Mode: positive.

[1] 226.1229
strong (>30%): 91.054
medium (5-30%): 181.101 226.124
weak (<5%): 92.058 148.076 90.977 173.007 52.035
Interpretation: Ion formula C15H16NO+; adduct and structure open. Observed at 10.4 min.

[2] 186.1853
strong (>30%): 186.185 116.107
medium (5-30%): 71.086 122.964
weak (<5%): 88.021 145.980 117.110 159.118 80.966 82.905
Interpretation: C11H24NO+; most likely C11H23NO as [M+H]+. No structure assigned. Observed at 10.4 min.
Structure candidates for C11H23NO [M+H]+, most likely first: CCC(C)CNC(=O)C(C)C(C)C (in silico) 0.12; N-[(2S)-2-methylbutyl]hexanamide, CCCCCC(=O)NCC(C)CC 0.08; 3-methyl-N-(2-methylbutyl)pentanamide, CCC(C)CNC(=O)CC(C)CC 0.08; N-pentylhexanamide, CCCCCNC(=O)CCCCC 0.07; something else 0.65

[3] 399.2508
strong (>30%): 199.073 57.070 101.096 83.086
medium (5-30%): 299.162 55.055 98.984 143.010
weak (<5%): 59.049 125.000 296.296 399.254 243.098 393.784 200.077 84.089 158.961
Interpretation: [M+H]+ of C18H39O7P: Tri(butoxyethyl)phosphate, CCCCOCCOP(=O)(OCCOCCCC)OCCOCCCC, or an isomer much like it. Class: Organic phosphoric acids and derivatives. Observed at 10.6 min.
Structure candidates for C18H39O7P [M+H]+, most likely first: Tri(butoxyethyl)phosphate, CCCCOCCOP(=O)(OCCOCCCC)OCCOCCCC 0.48; something else 0.52

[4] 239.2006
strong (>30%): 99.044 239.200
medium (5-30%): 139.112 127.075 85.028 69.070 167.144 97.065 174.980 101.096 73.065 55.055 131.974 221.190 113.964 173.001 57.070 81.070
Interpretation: Ion formula C15H27O2+; adduct and structure open. Observed at 10.6 min.

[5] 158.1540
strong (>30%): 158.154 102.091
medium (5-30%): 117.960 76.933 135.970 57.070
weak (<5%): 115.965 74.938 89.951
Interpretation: C9H20NO+; most likely C9H19NO as [M+H]+. No structure assigned. Observed at 10.7 min.

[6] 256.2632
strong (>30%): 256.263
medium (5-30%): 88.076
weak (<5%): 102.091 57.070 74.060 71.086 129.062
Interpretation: Level 3: C16H33NO | [M+H]+ | Palmitamide or isomer | CCCCCCCCCCCCCCCC(N)=O Chain, branch and double-bond positions are not determined. Class: Fatty Acyls. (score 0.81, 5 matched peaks). Observed at 10.8 min.

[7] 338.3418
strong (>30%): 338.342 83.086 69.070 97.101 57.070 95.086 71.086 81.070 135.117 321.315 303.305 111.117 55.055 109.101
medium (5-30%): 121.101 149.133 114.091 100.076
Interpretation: FA 22:1 amide, C22H43NO, [M+H]+ (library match). (fatty acid amide). Observed at 10.9 min.

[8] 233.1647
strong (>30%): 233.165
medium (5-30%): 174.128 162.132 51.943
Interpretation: C14H21N2O+; most likely C14H20N2O as [M+H]+. No structure assigned. Observed at 11.6 min.
Structure candidates for C14H20N2O [M+H]+, most likely first: N-[(4-piperidin-1-ylphenyl)methyl]acetamide, CC(=O)NCc1ccc(N2CCCCC2)cc1 0.15; something else 0.85

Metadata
MS platform: Q Exactive
Method: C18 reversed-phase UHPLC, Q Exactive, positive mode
Run type: blank
Study: SEED - Rat Cecum
Accession: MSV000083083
